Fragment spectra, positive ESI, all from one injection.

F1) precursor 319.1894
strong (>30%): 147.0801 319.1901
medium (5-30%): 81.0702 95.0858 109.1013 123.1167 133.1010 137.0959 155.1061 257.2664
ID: Composition C19H27O4+; not identified further. Estimated probability 0.99. Eluted at 1.9 min. Energy setting: 25.
Peak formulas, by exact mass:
81.0702 = C6H9+
95.0858 = C7H11+
109.1013 = C8H13+
123.1167 = C9H15+
133.1010 = C10H13+
137.0959 = C9H13O+
147.0801 = C10H11O+
155.1061 = C9H15O2+
319.1901 = precursor

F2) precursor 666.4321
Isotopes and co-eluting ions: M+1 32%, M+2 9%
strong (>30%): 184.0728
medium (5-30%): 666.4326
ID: Composition C33H65NO10P+; not identified further. Class: Glycerophospholipids. Estimated probability 0.95. Eluted at 2.1 min. Energy setting: 25.
Peak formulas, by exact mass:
184.0728 = C5H15NO4P+
666.4326 = precursor

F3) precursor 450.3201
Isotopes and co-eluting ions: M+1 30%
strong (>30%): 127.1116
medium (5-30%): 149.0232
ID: Composition C26H44NO5+; not identified further. Estimated probability 0.95. Eluted at 2.0 min. Energy setting: 25.
Peak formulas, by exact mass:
127.1116 = C8H15O+
149.0232 = C8H5O3+

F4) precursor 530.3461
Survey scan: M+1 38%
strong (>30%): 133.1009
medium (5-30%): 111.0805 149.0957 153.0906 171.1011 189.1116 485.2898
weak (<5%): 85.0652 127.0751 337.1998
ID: Composition C31H48NO6+; not identified further. Estimated probability 0.97. Eluted at 1.9 min. Energy setting: 25.
Peak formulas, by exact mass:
85.0652 = C5H9O+
111.0805 = C7H11O+
133.1009 = C10H13+
149.0957 = C10H13O+
153.0906 = C9H13O2+
171.1011 = C9H15O3+
189.1116 = C9H17O4+
485.2898 = C29H41O6+ (loss of C2H7N)

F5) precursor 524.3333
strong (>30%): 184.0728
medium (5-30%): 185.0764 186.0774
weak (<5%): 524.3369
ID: C25H51NO8P+; most likely C25H50NO8P as [M+H]+. No structure assigned. Class: Glycerophospholipids. Estimated probability 0.97. Eluted at 1.8 min. Energy setting: 25.
Peak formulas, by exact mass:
184.0728 = C5H15NO4P+
524.3369 = precursor

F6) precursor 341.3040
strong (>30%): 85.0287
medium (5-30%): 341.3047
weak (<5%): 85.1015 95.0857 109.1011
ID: Composition C21H41O3+; not identified further. Estimated probability 0.96. Eluted at 1.9 min. Energy setting: 25.
Peak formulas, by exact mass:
85.0287 = C4H5O2+
85.1015 = C6H13+
95.0857 = C7H11+
341.3047 = precursor

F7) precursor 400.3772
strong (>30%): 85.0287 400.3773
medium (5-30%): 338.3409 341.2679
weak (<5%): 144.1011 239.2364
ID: Composition C24H50NO3+; not identified further. Estimated probability 0.91. Eluted at 1.9 min. Energy setting: 25.
Structure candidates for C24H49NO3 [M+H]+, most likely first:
CCCCCCCCC=CCCCCCCCCN(CCO)CCOCCO (0.20)
N,N-bis(2-hydroxyethyl)icosanamide, CCCCCCCCCCCCCCCCCCCC(=O)N(CCO)CCO (0.05)
something else (0.75)
Peak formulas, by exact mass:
85.0287 = C4H5O2+
239.2364 = C16H31O+
338.3409 = C22H44NO+ (loss of C2H6O2)
400.3773 = precursor

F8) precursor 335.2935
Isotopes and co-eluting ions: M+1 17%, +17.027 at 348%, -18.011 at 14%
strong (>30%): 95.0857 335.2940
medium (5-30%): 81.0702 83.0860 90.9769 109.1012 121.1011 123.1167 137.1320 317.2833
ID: Composition C22H39O2+; not identified further. Estimated probability 1.00. Eluted at 2.1 min. Energy setting: 25.
Peak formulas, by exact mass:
81.0702 = C6H9+
83.0860 = C6H11+
95.0857 = C7H11+
109.1012 = C8H13+
121.1011 = C9H13+
123.1167 = C9H15+
137.1320 = C10H17+
317.2833 = C22H37O+ (loss of H2O)
335.2940 = precursor

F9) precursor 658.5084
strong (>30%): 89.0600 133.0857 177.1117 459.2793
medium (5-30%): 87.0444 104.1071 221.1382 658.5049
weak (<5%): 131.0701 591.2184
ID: Composition C33H72NO11+; not identified further. Estimated probability 0.97. Eluted at 2.0 min. Energy setting: 25.
Peak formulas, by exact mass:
87.0444 = C4H7O2+
89.0600 = C4H9O2+
131.0701 = C6H11O3+
133.0857 = C6H13O3+
177.1117 = C8H17O4+
221.1382 = C10H21O5+
459.2793 = C20H43O11+
658.5049 = precursor

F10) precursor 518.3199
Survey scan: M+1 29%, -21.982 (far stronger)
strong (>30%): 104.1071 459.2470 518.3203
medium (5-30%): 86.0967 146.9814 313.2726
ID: LPC 16:0, C24H50NO7P, [M+Na]+ (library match). Eluted at 1.8 min. Energy setting: 25.
Peak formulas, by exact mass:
86.0967 = C5H12N+
104.1071 = C5H14NO+
146.9814 = C2H5NaO4P+
459.2470 = C21H41NaO7P+ (loss of C3H9N)
518.3203 = precursor

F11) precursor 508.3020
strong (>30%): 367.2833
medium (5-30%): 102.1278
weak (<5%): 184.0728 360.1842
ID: C24H47NO8P+; most likely C24H46NO8P as [M+H]+. No structure assigned. Estimated probability 0.96. Eluted at 2.1 min. Energy setting: 25.
Structure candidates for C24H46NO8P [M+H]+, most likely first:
CCCCCCCCC=CCCCCCCCC(=O)OCC(COP(=O)(O)OCCN)OC=O (in silico) (0.07)
CCCCCCCCC=CCCCCCCCC(=O)OC(COC=O)COP(=O)(O)OCCN (in silico) (0.04)
something else (0.89)
Peak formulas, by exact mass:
102.1278 = C6H16N+
367.2833 = C22H39O4+

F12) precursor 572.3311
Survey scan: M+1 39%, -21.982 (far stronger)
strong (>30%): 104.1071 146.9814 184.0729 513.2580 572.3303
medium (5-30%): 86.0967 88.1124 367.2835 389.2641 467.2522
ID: C27H52NNaO8P+; most likely C27H52NO8P as [M+Na]+. No structure assigned. Estimated probability 0.95. Eluted at 2.0 min. Energy setting: 25.
Structure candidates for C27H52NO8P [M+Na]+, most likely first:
CCCCCCCCC=CCCCCCCCC(=O)OCC(COP(=O)([O-])OCC[N+](C)(C)C)OC=O (0.10)
something else (0.90)
Peak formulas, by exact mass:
86.0967 = C5H12N+
88.1124 = C5H14N+
104.1071 = C5H14NO+
146.9814 = C2H5NaO4P+
367.2835 = C22H39O4+
467.2522 = C23H41NaO6P+
513.2580 = C24H43NaO8P+ (loss of C3H9N)
572.3303 = precursor

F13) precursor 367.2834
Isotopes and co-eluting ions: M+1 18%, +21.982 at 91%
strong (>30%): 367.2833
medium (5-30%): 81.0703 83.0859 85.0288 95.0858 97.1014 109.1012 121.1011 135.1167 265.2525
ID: Composition C22H39O4+; not identified further. Estimated probability 0.99. Possibly an in-source product of F11. Eluted at 2.0 min. Energy setting: 25.
Peak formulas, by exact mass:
81.0703 = C6H9+
83.0859 = C6H11+
85.0288 = C4H5O2+
95.0858 = C7H11+
97.1014 = C7H13+
109.1012 = C8H13+
121.1011 = C9H13+
135.1167 = C10H15+
265.2525 = C18H33O+
367.2833 = precursor

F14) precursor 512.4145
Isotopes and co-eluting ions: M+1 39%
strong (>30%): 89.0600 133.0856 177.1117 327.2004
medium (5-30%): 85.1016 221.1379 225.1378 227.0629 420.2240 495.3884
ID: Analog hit: Polidocanol | CCCCCCCCCCCCOCCOCCOCCOCCOCCOCCOCCOCCOCCO | [M+NH4]+ | delta -88.0524 | -C4H8O2. Formula C26H54O8, [M+NH4]+. The formula is firmer than the structure. Eluted at 1.9 min. Energy setting: 25.
Peak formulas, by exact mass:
85.1016 = C6H13+
89.0600 = C4H9O2+
133.0856 = C6H13O3+
177.1117 = C8H17O4+
221.1379 = C10H21O5+
327.2004 = C14H31O8+
495.3884 = C26H55O8+ (loss of NH3)

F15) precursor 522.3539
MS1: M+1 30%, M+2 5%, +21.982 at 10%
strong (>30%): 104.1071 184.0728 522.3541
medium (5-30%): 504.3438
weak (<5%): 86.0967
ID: [M+H]+ of LPC 18:1, C26H52NO7P (rule-based lipid annotation). Eluted at 2.0 min. Energy setting: 25.
Peak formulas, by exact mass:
86.0967 = C5H12N+
104.1071 = C5H14NO+
184.0728 = C5H15NO4P+
504.3438 = C26H51NO6P+ (loss of H2O)
522.3541 = precursor

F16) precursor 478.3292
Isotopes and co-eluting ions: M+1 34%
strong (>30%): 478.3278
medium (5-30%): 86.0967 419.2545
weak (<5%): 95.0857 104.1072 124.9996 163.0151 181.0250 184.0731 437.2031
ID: [M+H-H2O]+ of LPC 16:0, C24H50NO7P. Estimated probability 0.93. Eluted at 1.9 min. Energy setting: 25.
Peak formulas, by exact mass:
86.0967 = C5H12N+
95.0857 = C7H11+
104.1072 = C5H14NO+
124.9996 = C2H6O4P+
163.0151 = C5H8O4P+
184.0731 = C5H15NO4P+
419.2545 = C21H40O6P+ (loss of C3H9N)
478.3278 = precursor

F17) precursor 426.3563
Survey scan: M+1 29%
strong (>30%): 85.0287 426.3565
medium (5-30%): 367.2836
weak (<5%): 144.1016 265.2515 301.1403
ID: [M+H]+ of CAR 18:1, C25H47NO4; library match, given at the level the spectrum supports. Eluted at 2.0 min. Energy setting: 25.
Peak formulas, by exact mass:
85.0287 = C4H5O2+
144.1016 = C7H14NO2+
367.2836 = C22H39O4+ (loss of C3H9N)
426.3565 = precursor

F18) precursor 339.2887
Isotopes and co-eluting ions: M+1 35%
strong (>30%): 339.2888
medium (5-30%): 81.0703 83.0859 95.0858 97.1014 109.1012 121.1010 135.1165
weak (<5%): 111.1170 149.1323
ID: Composition C21H39O3+; not identified further. Class: Glycerolipids. Estimated probability 1.00. Eluted at 2.0 min. Energy setting: 25.
Peak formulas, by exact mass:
81.0703 = C6H9+
83.0859 = C6H11+
95.0858 = C7H11+
97.1014 = C7H13+
109.1012 = C8H13+
111.1170 = C8H15+
121.1010 = C9H13+
135.1165 = C10H15+
149.1323 = C11H17+
339.2888 = precursor

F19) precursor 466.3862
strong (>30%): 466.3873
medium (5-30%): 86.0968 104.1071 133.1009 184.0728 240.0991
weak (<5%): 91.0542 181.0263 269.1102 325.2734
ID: Composition C26H53NNaO4+; not identified further. This ion alone may not settle the call. Estimated probability 0.97. Eluted at 1.9 min. Energy setting: 25.
Peak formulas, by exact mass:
86.0968 = C5H12N+
91.0542 = C7H7+
104.1071 = C5H14NO+
133.1009 = C10H13+
325.2734 = C20H37O3+
466.3873 = precursor

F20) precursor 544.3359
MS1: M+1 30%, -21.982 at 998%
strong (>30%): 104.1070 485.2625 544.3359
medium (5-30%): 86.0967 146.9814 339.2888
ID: LPC 18:1, C26H52NO7P, [M+Na]+ (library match). Eluted at 2.0 min. Energy setting: 25.
Peak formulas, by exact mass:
86.0967 = C5H12N+
104.1070 = C5H14NO+
146.9814 = C2H5NaO4P+
339.2888 = C21H39O3+
485.2625 = C23H43NaO7P+ (loss of C3H9N)
544.3359 = precursor

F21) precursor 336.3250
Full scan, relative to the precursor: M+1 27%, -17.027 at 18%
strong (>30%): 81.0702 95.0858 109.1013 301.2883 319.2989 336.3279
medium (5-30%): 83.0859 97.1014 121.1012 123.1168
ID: Composition C22H42NO+; not identified further. Estimated probability 0.98. Eluted at 2.0 min. Energy setting: 25.
Peak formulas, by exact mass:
81.0702 = C6H9+
83.0859 = C6H11+
95.0858 = C7H11+
97.1014 = C7H13+
109.1013 = C8H13+
121.1012 = C9H13+
123.1168 = C9H15+
301.2883 = C22H37+ (loss of H2O + NH3)
319.2989 = C22H39O+ (loss of NH3)
336.3279 = precursor

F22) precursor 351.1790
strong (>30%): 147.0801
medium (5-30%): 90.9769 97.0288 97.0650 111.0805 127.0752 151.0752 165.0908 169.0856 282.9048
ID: Composition C19H27O6+; not identified further. Estimated probability 0.99. Eluted at 1.9 min. Energy setting: 25.
Peak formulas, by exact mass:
97.0288 = C5H5O2+
97.0650 = C6H9O+
111.0805 = C7H11O+
127.0752 = C7H11O2+
147.0801 = C10H11O+
151.0752 = C9H11O2+
165.0908 = C10H13O2+
169.0856 = C9H13O3+

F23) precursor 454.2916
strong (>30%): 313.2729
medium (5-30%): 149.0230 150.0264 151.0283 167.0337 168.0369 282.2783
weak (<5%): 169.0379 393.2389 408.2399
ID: Level 3: C21H44NO7P | [M+H]+ | LPE 16:0 or isomer. Eluted at 1.9 min. Energy setting: 25.
Peak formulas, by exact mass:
282.2783 = C18H36NO+
313.2729 = C19H37O3+

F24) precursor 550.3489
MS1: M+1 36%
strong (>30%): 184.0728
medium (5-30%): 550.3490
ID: Composition C27H53NO8P+; not identified further. Class: Glycerophospholipids. Estimated probability 0.99. Eluted at 1.9 min. Energy setting: 25.
Peak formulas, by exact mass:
184.0728 = C5H15NO4P+
550.3490 = precursor

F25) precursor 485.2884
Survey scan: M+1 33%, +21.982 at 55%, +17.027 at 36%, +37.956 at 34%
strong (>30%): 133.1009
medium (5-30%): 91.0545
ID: [M+H]+ of C29H40O6; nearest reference CCCC1OC(c2ccc(CCC)cc2)OC2C(C(O)CO)OC(c3ccc(CCC)cc3)OC12, or a close isomer. Eluted at 1.8 min. Energy setting: 25.
Peak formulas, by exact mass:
91.0545 = C7H7+
133.1009 = C10H13+

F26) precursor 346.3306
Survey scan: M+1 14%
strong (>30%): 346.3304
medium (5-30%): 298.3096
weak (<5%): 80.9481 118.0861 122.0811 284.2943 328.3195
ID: Composition C20H44NO3+; not identified further. Estimated probability 1.00. Eluted at 1.9 min. Energy setting: 25.
Structure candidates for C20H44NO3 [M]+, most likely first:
CCCCCCCCCCCCCCCC[N+](O)(CCO)CCO (in silico) (0.18)
something else (0.82)
Peak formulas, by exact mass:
118.0861 = C5H12NO2+
122.0811 = C4H12NO3+
284.2943 = C18H38NO+ (loss of C2H6O2)
298.3096 = C19H40NO+ (loss of CH4O2)
346.3304 = precursor

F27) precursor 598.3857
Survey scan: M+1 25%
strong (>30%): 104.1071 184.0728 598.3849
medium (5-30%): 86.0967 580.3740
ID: Level 3: LPC 24:5 | C32H56NO7P | [M+H]+. Eluted at 2.0 min. Energy setting: 25.
Peak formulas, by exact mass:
86.0967 = C5H12N+
104.1071 = C5H14NO+
184.0728 = C5H15NO4P+
598.3849 = precursor

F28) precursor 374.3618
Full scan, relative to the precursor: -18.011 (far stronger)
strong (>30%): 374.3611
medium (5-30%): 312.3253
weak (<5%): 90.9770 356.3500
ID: Composition C22H48NO3+; not identified further. Estimated probability 0.96. Eluted at 2.0 min. Energy setting: 25.
Peak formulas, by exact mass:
312.3253 = C20H42NO+ (loss of C2H6O2)
374.3611 = precursor

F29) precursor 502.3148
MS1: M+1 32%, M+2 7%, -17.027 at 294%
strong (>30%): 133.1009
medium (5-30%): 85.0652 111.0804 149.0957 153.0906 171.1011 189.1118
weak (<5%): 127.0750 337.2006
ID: C29H40O6, [M+NH4]+: CCCc1ccc(C2OC(C(O)CO)C3OC(c4ccc(CCC)cc4)OC(CCC)C3O2)cc1 or an isomer (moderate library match). Eluted at 1.9 min. Energy setting: 25.
Peak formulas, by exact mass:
85.0652 = C5H9O+
133.1009 = C10H13+
149.0957 = C10H13O+
153.0906 = C9H13O2+
171.1011 = C9H15O3+
189.1118 = C9H17O4+

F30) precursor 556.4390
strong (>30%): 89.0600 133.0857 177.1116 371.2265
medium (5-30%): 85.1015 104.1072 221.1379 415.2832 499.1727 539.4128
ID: Composition C28H62NO9+; not identified further. Class: Organooxygen compounds. Estimated probability 1.00. Eluted at 1.8 min. Energy setting: 25.
Peak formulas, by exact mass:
85.1015 = C6H13+
89.0600 = C4H9O2+
133.0857 = C6H13O3+
177.1116 = C8H17O4+
221.1379 = C10H21O5+
371.2265 = C16H35O9+

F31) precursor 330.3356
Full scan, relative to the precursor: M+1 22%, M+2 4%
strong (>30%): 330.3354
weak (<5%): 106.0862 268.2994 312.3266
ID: Composition C20H44NO2+; not identified further. Estimated probability 1.00. Eluted at 1.9 min. Energy setting: 25.
Peak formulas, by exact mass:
106.0862 = C4H12NO2+
268.2994 = C18H38N+ (loss of C2H6O2)
312.3266 = C20H42NO+ (loss of H2O)
330.3354 = precursor

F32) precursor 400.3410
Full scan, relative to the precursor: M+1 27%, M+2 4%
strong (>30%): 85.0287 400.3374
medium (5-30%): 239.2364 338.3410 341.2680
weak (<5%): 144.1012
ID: [M+H]+ of CAR 16:0, C23H45NO4 (rule-based lipid annotation). Branching and the place of the chain on the backbone are not determined. Eluted at 1.9 min. Energy setting: 25.
Peak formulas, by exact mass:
85.0287 = C4H5O2+
239.2364 = C16H31O+
338.3410 = C22H44NO+ (loss of CH2O3)
341.2680 = C20H37O4+ (loss of C3H9N)

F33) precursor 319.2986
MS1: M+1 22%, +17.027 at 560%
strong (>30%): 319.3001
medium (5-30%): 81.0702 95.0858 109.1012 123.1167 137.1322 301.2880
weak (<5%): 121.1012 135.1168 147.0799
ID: Composition C22H39O+; not identified further. Estimated probability 1.00. Eluted at 2.1 min. Energy setting: 25.
Peak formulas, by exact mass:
81.0702 = C6H9+
95.0858 = C7H11+
109.1012 = C8H13+
121.1012 = C9H13+
123.1167 = C9H15+
135.1168 = C10H15+
137.1322 = C10H17+
319.3001 = precursor

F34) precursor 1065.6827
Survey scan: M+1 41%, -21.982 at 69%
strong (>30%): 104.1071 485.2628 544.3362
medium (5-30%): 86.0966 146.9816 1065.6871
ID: Composition C52H104N2NaO14P2+; not identified further. Class: Glycerophospholipids. Estimated probability 0.99. Eluted at 2.0 min. Energy setting: 25.
Peak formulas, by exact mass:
86.0966 = C5H12N+
104.1071 = C5H14NO+
146.9816 = C2H5NaO4P+
1065.6871 = precursor

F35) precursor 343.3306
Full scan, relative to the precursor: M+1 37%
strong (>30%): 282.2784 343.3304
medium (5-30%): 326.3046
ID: C20H43N2O2+; most likely C20H42N2O2 as [M+H]+. No structure assigned. Estimated probability 0.99. Eluted at 1.8 min. Energy setting: 25.
Structure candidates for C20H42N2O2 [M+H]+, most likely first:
N-[2-(2-hydroxyethylamino)ethyl]hexadecanamide, CCCCCCCCCCCCCCCC(=O)NCCNCCO (0.16)
CCCCCCCCCCCCCCCC(=O)N(CCN)CCO (in silico) (0.06)
something else (0.78)
Peak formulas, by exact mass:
282.2784 = C18H36NO+ (loss of C2H7NO)
326.3046 = C20H40NO2+ (loss of NH3)
343.3304 = precursor

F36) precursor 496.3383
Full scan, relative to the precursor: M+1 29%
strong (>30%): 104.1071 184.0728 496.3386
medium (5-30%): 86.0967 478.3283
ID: lysophosphatidylcholine; LPC 16:0; C24H50NO7P; [M+H]+. Eluted at 1.8 min. Energy setting: 25.
Peak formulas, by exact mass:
86.0967 = C5H12N+
104.1071 = C5H14NO+
184.0728 = C5H15NO4P+
478.3283 = C24H49NO6P+ (loss of H2O)
496.3386 = precursor

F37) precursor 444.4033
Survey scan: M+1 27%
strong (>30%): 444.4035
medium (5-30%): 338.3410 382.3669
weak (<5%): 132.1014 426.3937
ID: Composition C26H54NO4+; not identified further. Estimated probability 0.99. Eluted at 1.8 min. Energy setting: 25.
Structure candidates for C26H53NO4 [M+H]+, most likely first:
CCCCCCCCC=CCCCCCCCCN(CCOCCO)CCOCCO (0.17)
something else (0.83)
Peak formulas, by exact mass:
132.1014 = C6H14NO2+
338.3410 = C22H44NO+
382.3669 = C24H48NO2+ (loss of C2H6O2)
426.3937 = C26H52NO3+ (loss of H2O)
444.4035 = precursor

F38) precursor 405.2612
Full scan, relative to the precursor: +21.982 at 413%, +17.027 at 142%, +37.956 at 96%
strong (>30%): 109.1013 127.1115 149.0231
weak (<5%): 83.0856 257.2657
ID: C24H37O5+; most likely C24H36O5 as [M+H]+. No structure assigned. Estimated probability 0.97. Eluted at 1.8 min. Energy setting: 25.
Peak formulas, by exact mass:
109.1013 = C8H13+
127.1115 = C8H15O+
149.0231 = C8H5O3+

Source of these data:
Source: Homo sapiens
Mass spectrometer: ABI Sciex 6600 TripleTOF
This injection: strain: PLC/PRF/5 (PLC) hepatocellular carcinoma cell line; material: Cultured cells; genotype: wild type; chromatography: HILIC; ACQUITY UPLC BEH Amide (100 x 2.1mm,1.7um)
Title: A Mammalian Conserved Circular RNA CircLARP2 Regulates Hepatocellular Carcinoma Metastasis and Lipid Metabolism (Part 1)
